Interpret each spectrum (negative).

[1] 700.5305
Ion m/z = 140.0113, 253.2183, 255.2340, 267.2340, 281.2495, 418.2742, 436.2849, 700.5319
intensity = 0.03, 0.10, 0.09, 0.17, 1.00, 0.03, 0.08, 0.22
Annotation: Ion C39H75NO7P-, likely [M-H]- of C39H76NO7P; structure open. Class: Glycerophospholipids. Eluted at 11.3 min. Energy setting: 25.
Peak formulas, by exact mass: m/z 700.5319 C39H75NO7P- precursor; m/z 436.2849 C21H43NO6P-; m/z 281.2495 C18H33O2-; m/z 267.2340 C17H31O2-; m/z 255.2340 C16H31O2-; m/z 253.2183 C16H29O2-

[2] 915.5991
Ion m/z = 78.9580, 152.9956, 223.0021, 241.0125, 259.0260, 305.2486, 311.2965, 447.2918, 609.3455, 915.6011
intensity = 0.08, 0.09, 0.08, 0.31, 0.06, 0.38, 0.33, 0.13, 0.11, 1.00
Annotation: Level 3: PI 20:0_20:3 | C49H89O13P | [M-H]-. Eluted at 11.3 min. Energy setting: 25.
Peak formulas, by exact mass: m/z 915.6011 C49H88O13P- precursor; m/z 447.2918 C30H39O3-; m/z 311.2965 C20H39O2-; m/z 305.2486 C20H33O2-; m/z 259.0260 C13H7O6-; m/z 241.0125 C6H10O8P-; m/z 223.0021 C6H8O7P-; m/z 152.9956 C3H6O5P-

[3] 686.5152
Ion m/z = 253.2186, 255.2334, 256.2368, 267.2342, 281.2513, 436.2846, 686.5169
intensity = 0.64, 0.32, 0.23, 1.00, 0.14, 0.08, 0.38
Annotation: Ion C38H73NO7P-, likely [M-H]- of C38H74NO7P; structure open. Class: Glycerophospholipids. Eluted at 11.2 min. Energy setting: 25.
Peak formulas, by exact mass: m/z 686.5169 C38H73NO7P- precursor; m/z 436.2846 C21H43NO6P-; m/z 267.2342 C17H31O2-; m/z 255.2334 C16H31O2-; m/z 253.2186 C16H29O2-

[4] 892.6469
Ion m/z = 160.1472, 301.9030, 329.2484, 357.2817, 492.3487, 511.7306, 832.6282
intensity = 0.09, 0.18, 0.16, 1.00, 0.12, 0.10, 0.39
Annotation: Ion C51H91NO9P-, likely [M+HCOO]- of C50H90NO7P; structure open. Class: Glycerophospholipids. Eluted at 11.3 min. Energy setting: 25.
Peak formulas, by exact mass: m/z 492.3487 C25H51NO6P-; m/z 357.2817 C24H37O2-

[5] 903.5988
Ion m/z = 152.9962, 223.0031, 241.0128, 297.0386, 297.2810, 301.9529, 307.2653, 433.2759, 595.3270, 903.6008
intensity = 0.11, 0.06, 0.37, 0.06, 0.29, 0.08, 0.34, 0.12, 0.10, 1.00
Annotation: Fragments are those of a phosphatidylinositol. Mass fits PI 19:0_20:2, C48H89O13P, as [M-H]-. Chain lengths come from the fragments; sn-positions and double-bond positions are open. Eluted at 11.4 min. Energy setting: 25.
Peak formulas, by exact mass: m/z 903.6008 C48H88O13P- precursor; m/z 595.3270 C28H52O11P-; m/z 433.2759 C29H37O3-; m/z 307.2653 C20H35O2-; m/z 297.2810 C19H37O2-; m/z 297.0386 C9H14O9P-; m/z 241.0128 C6H10O8P-; m/z 152.9962 C3H6O5P-

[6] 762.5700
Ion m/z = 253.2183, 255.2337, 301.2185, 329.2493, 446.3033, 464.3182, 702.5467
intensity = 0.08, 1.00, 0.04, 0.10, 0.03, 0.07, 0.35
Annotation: Ion formula C41H81NO9P-; adduct and structure open. Class: Glycerophospholipids. Eluted at 11.3 min. Energy setting: 25.
Peak formulas, by exact mass: m/z 702.5467 C39H77NO7P- (loss of C2H4O2); m/z 329.2493 C22H33O2-; m/z 255.2337 C16H31O2-; m/z 253.2183 C16H29O2-

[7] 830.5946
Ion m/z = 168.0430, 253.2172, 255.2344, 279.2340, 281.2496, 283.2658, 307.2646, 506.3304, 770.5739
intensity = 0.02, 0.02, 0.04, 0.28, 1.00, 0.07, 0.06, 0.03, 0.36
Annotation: Lipid: PC 18:1_18:1 (C44H84NO8P, [M+HCOO]-). Eluted at 11.3 min. Energy setting: 25.
Peak formulas, by exact mass: m/z 770.5739 C43H81NO8P- (loss of C2H4O2); m/z 307.2646 C20H35O2-; m/z 283.2658 C18H35O2-; m/z 281.2496 C18H33O2-; m/z 279.2340 C18H31O2-; m/z 255.2344 C16H31O2-

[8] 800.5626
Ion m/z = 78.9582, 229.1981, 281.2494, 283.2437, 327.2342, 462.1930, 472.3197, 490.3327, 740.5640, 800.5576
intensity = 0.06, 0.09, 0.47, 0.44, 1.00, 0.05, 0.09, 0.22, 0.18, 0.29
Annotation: Ion C47H79NO7P-, likely [M-H]- of C47H80NO7P; structure open. Eluted at 11.3 min. Energy setting: 25.
Peak formulas, by exact mass: m/z 800.5576 C47H79NO7P- precursor; m/z 327.2342 C22H31O2-; m/z 283.2437 C21H31-; m/z 281.2494 C18H33O2-

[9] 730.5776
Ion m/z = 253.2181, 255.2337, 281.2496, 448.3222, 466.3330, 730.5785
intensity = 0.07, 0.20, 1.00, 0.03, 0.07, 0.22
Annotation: Ion formula C41H81NO7P-; adduct and structure open. Class: Glycerophospholipids. Eluted at 11.3 min. Energy setting: 25.
Peak formulas, by exact mass: m/z 730.5785 C41H81NO7P- precursor; m/z 466.3330 C23H49NO6P-; m/z 281.2496 C18H33O2-; m/z 255.2337 C16H31O2-; m/z 253.2181 C16H29O2-

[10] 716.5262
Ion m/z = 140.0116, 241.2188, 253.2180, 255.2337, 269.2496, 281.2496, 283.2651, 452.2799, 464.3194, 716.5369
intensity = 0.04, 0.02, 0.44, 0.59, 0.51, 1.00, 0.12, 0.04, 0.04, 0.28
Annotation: Lipid: PE 16:0_18:1 (C39H76NO8P, [M-H]-). Eluted at 11.3 min. Energy setting: 25.
Peak formulas, by exact mass: m/z 283.2651 C18H35O2-; m/z 281.2496 C18H33O2-; m/z 269.2496 C17H33O2-; m/z 255.2337 C16H31O2-; m/z 253.2180 C16H29O2-

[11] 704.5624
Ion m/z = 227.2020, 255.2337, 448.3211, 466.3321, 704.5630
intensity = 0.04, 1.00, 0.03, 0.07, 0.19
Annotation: Ion formula C39H79NO7P-; adduct and structure open. Class: Glycerophospholipids. Eluted at 11.2 min. Energy setting: 25.
Peak formulas, by exact mass: m/z 704.5630 C39H79NO7P- precursor; m/z 466.3321 C23H49NO6P-; m/z 255.2337 C16H31O2-; m/z 227.2020 C14H27O2-

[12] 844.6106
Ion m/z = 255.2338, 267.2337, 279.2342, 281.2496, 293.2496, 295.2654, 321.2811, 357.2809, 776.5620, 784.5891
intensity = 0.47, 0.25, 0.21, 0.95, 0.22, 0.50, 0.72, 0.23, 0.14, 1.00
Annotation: PC 37:2, C45H86NO8P, [M+HCOO]-; phosphatidylcholine by its class-specific fragments. Sum composition; the individual chains are not resolved. Eluted at 11.4 min. Energy setting: 25.
Peak formulas, by exact mass: m/z 784.5891 C44H83NO8P- (loss of C2H4O2); m/z 776.5620 C45H79NO7P- (loss of CH8O3); m/z 357.2809 C24H37O2-; m/z 321.2811 C21H37O2-; m/z 295.2654 C19H35O2-; m/z 293.2496 C19H33O2-; m/z 281.2496 C18H33O2-; m/z 279.2342 C18H31O2-; m/z 267.2337 C17H31O2-; m/z 255.2338 C16H31O2-

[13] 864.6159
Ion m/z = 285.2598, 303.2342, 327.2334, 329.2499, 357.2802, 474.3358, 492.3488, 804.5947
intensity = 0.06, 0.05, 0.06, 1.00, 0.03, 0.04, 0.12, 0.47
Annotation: Ion C49H87NO9P-, likely [M+HCOO]- of C48H86NO7P; structure open. Class: Glycerophospholipids. Eluted at 11.2 min. Energy setting: 25.
Peak formulas, by exact mass: m/z 804.5947 C47H83NO7P- (loss of C2H4O2); m/z 492.3488 C25H51NO6P-; m/z 474.3358 C25H49NO5P-; m/z 329.2499 C22H33O2-; m/z 327.2334 C22H31O2-; m/z 303.2342 C20H31O2-; m/z 285.2598 C21H33-

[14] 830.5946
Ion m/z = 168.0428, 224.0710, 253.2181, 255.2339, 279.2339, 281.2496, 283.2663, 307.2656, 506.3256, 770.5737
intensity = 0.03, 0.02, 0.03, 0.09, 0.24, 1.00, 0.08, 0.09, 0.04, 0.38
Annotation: Fragments are those of a phosphatidylcholine. Mass fits PC 18:1_18:1, C44H84NO8P, as [M+HCOO]-. Eluted at 11.2 min. Energy setting: 25.
Peak formulas, by exact mass: m/z 770.5737 C43H81NO8P- (loss of C2H4O2); m/z 307.2656 C20H35O2-; m/z 281.2496 C18H33O2-; m/z 279.2339 C18H31O2-; m/z 255.2339 C16H31O2-

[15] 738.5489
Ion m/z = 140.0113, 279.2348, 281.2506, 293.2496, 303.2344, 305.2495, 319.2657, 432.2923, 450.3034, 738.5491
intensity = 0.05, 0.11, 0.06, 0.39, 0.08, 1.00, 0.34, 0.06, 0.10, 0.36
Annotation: Ion C42H77NO7P-, likely [M-H]- of C42H78NO7P; structure open. Class: Glycerophospholipids. Eluted at 11.3 min. Energy setting: 25.
Peak formulas, by exact mass: m/z 738.5491 C42H77NO7P- precursor; m/z 319.2657 C21H35O2-; m/z 305.2495 C20H33O2-; m/z 303.2344 C20H31O2-; m/z 293.2496 C19H33O2-; m/z 140.0113 C2H7NO4P-

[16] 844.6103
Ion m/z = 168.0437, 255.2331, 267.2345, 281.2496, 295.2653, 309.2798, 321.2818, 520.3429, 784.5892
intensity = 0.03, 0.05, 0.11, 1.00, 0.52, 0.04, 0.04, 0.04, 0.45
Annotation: Fragments are those of a phosphatidylcholine. Mass fits PC 18:1_19:1, C45H86NO8P, as [M+HCOO]-. Double-bond positions are not determined. Eluted at 11.2 min. Energy setting: 25.
Peak formulas, by exact mass: m/z 784.5892 C44H83NO8P- (loss of C2H4O2); m/z 520.3429 C26H51NO7P-; m/z 295.2653 C19H35O2-; m/z 281.2496 C18H33O2-; m/z 267.2345 C17H31O2-; m/z 255.2331 C16H31O2-

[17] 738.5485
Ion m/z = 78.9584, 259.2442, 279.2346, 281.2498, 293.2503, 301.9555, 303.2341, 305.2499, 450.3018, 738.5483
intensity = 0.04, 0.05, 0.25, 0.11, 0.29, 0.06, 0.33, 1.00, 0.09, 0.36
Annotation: Ion C42H77NO7P-, likely [M-H]- of C42H78NO7P; structure open. Class: Glycerophospholipids. Eluted at 11.2 min. Energy setting: 25.
Peak formulas, by exact mass: m/z 738.5483 C42H77NO7P- precursor; m/z 305.2499 C20H33O2-; m/z 303.2341 C20H31O2-; m/z 293.2503 C19H33O2-; m/z 281.2498 C18H33O2-; m/z 279.2346 C18H31O2-; m/z 259.2442 C19H31-; m/z 78.9584 O3P-

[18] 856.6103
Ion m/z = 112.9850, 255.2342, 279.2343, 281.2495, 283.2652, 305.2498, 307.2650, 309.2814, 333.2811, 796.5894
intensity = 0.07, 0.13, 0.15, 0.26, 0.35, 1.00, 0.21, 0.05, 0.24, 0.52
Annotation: Fragments are those of a phosphatidylcholine. Mass fits PC 38:3, C46H86NO8P, as [M+HCOO]-. Only the total of carbons and double bonds is known. Eluted at 11.2 min. Energy setting: 25.
Peak formulas, by exact mass: m/z 796.5894 C45H83NO8P- (loss of C2H4O2); m/z 333.2811 C22H37O2-; m/z 309.2814 C20H37O2-; m/z 307.2650 C20H35O2-; m/z 305.2498 C20H33O2-; m/z 283.2652 C18H35O2-; m/z 281.2495 C18H33O2-; m/z 279.2343 C18H31O2-; m/z 255.2342 C16H31O2-

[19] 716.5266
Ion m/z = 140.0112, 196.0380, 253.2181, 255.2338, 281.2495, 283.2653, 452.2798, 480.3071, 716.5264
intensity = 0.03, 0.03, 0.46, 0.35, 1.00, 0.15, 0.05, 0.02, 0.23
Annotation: [M-H]- of PE 34:1, C39H76NO8P (rule-based lipid annotation). Sum composition; the individual chains are not resolved. Eluted at 11.2 min. Energy setting: 25.
Peak formulas, by exact mass: m/z 716.5264 C39H75NO8P- precursor; m/z 452.2798 C21H43NO7P-; m/z 283.2653 C18H35O2-; m/z 281.2495 C18H33O2-; m/z 255.2338 C16H31O2-; m/z 253.2181 C16H29O2-

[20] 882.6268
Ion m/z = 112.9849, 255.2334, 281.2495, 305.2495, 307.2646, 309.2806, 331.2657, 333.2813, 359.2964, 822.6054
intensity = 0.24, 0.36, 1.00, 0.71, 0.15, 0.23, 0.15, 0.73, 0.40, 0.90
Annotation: [M+HCOO]- of PC 40:4, C48H88NO8P (rule-based lipid annotation). Eluted at 11.2 min. Energy setting: 25.
Peak formulas, by exact mass: m/z 822.6054 C47H85NO8P- (loss of C2H4O2); m/z 359.2964 C24H39O2-; m/z 333.2813 C22H37O2-; m/z 331.2657 C22H35O2-; m/z 309.2806 C20H37O2-; m/z 307.2646 C20H35O2-; m/z 305.2495 C20H33O2-; m/z 281.2495 C18H33O2-; m/z 255.2334 C16H31O2-

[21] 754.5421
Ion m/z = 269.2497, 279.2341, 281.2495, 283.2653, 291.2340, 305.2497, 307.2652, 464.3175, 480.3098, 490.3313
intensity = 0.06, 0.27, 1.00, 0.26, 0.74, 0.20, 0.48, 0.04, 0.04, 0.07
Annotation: Level 3: PE 18:0_19:3 | C42H78NO8P | [M-H]-. Chain lengths come from the fragments; sn-positions and double-bond positions are open. Eluted at 11.3 min. Energy setting: 25.
Peak formulas, by exact mass: m/z 490.3313 C25H49NO6P-; m/z 480.3098 C23H47NO7P-; m/z 307.2652 C20H35O2-; m/z 305.2497 C20H33O2-; m/z 291.2340 C19H31O2-; m/z 283.2653 C18H35O2-; m/z 281.2495 C18H33O2-; m/z 279.2341 C18H31O2-; m/z 269.2497 C17H33O2-

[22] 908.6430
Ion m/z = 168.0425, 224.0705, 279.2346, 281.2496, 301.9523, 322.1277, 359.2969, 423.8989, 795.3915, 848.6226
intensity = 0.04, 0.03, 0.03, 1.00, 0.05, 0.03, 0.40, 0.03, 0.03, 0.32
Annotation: PC 18:1_24:4, C50H90NO8P, [M+HCOO]-; phosphatidylcholine by its class-specific fragments. Eluted at 11.2 min. Energy setting: 25.
Peak formulas, by exact mass: m/z 848.6226 C49H87NO8P- (loss of C2H4O2); m/z 359.2969 C24H39O2-; m/z 281.2496 C18H33O2-

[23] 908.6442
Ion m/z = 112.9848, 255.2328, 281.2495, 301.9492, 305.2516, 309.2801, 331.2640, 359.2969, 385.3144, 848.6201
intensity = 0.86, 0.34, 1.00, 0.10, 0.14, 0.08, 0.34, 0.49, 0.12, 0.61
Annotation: Fragments are those of a phosphatidylcholine. Mass fits PC 18:1_24:4, C50H90NO8P, as [M+HCOO]-. Eluted at 11.4 min. Energy setting: 25.
Peak formulas, by exact mass: m/z 848.6201 C49H87NO8P- (loss of C2H4O2); m/z 359.2969 C24H39O2-; m/z 309.2801 C20H37O2-; m/z 281.2495 C18H33O2-; m/z 255.2328 C16H31O2-

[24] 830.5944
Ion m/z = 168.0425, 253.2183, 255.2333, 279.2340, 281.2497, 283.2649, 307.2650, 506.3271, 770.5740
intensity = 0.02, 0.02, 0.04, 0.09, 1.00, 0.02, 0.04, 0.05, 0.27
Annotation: Head-group and chain ions give phosphatidylcholine: PC 18:1_18:1, C44H84NO8P, [M+HCOO]-. Eluted at 11.4 min. Energy setting: 25.
Peak formulas, by exact mass: m/z 770.5740 C43H81NO8P- (loss of C2H4O2); m/z 506.3271 C25H49NO7P-; m/z 281.2497 C18H33O2-; m/z 279.2340 C18H31O2-; m/z 255.2333 C16H31O2-

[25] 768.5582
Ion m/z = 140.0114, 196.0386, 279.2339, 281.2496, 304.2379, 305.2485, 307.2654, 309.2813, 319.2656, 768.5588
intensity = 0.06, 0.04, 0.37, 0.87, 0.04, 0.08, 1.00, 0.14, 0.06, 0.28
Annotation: Fragments are those of a phosphatidylethanolamine. Mass fits PE 18:1_20:2, C43H80NO8P, as [M-H]-. Eluted at 11.3 min. Energy setting: 25.
Peak formulas, by exact mass: m/z 768.5588 C43H79NO8P- precursor; m/z 319.2656 C21H35O2-; m/z 309.2813 C20H37O2-; m/z 307.2654 C20H35O2-; m/z 305.2485 C20H33O2-; m/z 281.2496 C18H33O2-; m/z 279.2339 C18H31O2-; m/z 140.0114 C2H7NO4P-

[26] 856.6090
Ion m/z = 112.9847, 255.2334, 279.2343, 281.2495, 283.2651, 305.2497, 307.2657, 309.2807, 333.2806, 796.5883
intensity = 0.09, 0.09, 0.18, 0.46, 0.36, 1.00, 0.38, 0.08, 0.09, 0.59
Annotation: Fragments are those of a phosphatidylcholine. Mass fits PC 38:3, C46H86NO8P, as [M+HCOO]-. Only the total of carbons and double bonds is known. Eluted at 11.3 min. Energy setting: 25.
Peak formulas, by exact mass: m/z 796.5883 C45H83NO8P- (loss of C2H4O2); m/z 333.2806 C22H37O2-; m/z 309.2807 C20H37O2-; m/z 307.2657 C20H35O2-; m/z 305.2497 C20H33O2-; m/z 283.2651 C18H35O2-; m/z 281.2495 C18H33O2-; m/z 279.2343 C18H31O2-; m/z 255.2334 C16H31O2-

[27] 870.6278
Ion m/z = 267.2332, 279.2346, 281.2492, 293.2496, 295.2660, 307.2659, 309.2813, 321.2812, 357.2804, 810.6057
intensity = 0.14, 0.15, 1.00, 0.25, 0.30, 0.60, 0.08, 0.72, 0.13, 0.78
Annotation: PC 39:3, C47H88NO8P, [M+HCOO]-; phosphatidylcholine by its class-specific fragments. Eluted at 11.3 min. Energy setting: 25.
Peak formulas, by exact mass: m/z 810.6057 C46H85NO8P- (loss of C2H4O2); m/z 357.2804 C24H37O2-; m/z 321.2812 C21H37O2-; m/z 309.2813 C20H37O2-; m/z 307.2659 C20H35O2-; m/z 295.2660 C19H35O2-; m/z 293.2496 C19H33O2-; m/z 281.2492 C18H33O2-; m/z 279.2346 C18H31O2-; m/z 267.2332 C17H31O2-

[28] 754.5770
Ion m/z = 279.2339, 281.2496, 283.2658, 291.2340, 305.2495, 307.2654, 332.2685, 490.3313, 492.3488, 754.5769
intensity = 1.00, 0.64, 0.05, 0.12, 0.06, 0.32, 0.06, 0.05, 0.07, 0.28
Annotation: Ion formula C43H81NO7P-; adduct and structure open. Class: Glycerophospholipids. Eluted at 11.4 min. Energy setting: 25.
Peak formulas, by exact mass: m/z 754.5769 C43H81NO7P- precursor; m/z 492.3488 C25H51NO6P-; m/z 490.3313 C25H49NO6P-; m/z 307.2654 C20H35O2-; m/z 305.2495 C20H33O2-; m/z 291.2340 C19H31O2-; m/z 283.2658 C18H35O2-; m/z 281.2496 C18H33O2-; m/z 279.2339 C18H31O2-

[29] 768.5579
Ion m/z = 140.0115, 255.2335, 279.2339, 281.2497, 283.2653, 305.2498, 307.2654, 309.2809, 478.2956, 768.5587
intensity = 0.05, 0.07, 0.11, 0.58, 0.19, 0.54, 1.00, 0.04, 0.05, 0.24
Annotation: phosphatidylethanolamine; PE 18:1_20:2; C43H80NO8P; [M-H]-. Eluted at 11.4 min. Energy setting: 25.
Peak formulas, by exact mass: m/z 768.5587 C43H79NO8P- precursor; m/z 478.2956 C23H45NO7P-; m/z 307.2654 C20H35O2-; m/z 305.2498 C20H33O2-; m/z 283.2653 C18H35O2-; m/z 281.2497 C18H33O2-; m/z 279.2339 C18H31O2-; m/z 255.2335 C16H31O2-; m/z 140.0115 C2H7NO4P-

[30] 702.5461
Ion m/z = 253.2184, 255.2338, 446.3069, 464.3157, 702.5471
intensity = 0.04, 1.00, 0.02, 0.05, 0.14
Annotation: Ion C39H77NO7P-, likely [M-H]- of C39H78NO7P; structure open. Eluted at 11.2 min. Energy setting: 25.
Peak formulas, by exact mass: m/z 702.5471 C39H77NO7P- precursor; m/z 464.3157 C23H47NO6P-; m/z 255.2338 C16H31O2-

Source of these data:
Sample origin: Homo sapiens
MS platform: ABI Sciex 6600 TripleTOF
Preparation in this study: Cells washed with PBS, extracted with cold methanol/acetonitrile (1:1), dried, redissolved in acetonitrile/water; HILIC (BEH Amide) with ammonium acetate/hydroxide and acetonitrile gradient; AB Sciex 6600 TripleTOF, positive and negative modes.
Material: Cultured cells
Strain: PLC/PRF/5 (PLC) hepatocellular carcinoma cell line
Genotype: circLARP2 knockout
This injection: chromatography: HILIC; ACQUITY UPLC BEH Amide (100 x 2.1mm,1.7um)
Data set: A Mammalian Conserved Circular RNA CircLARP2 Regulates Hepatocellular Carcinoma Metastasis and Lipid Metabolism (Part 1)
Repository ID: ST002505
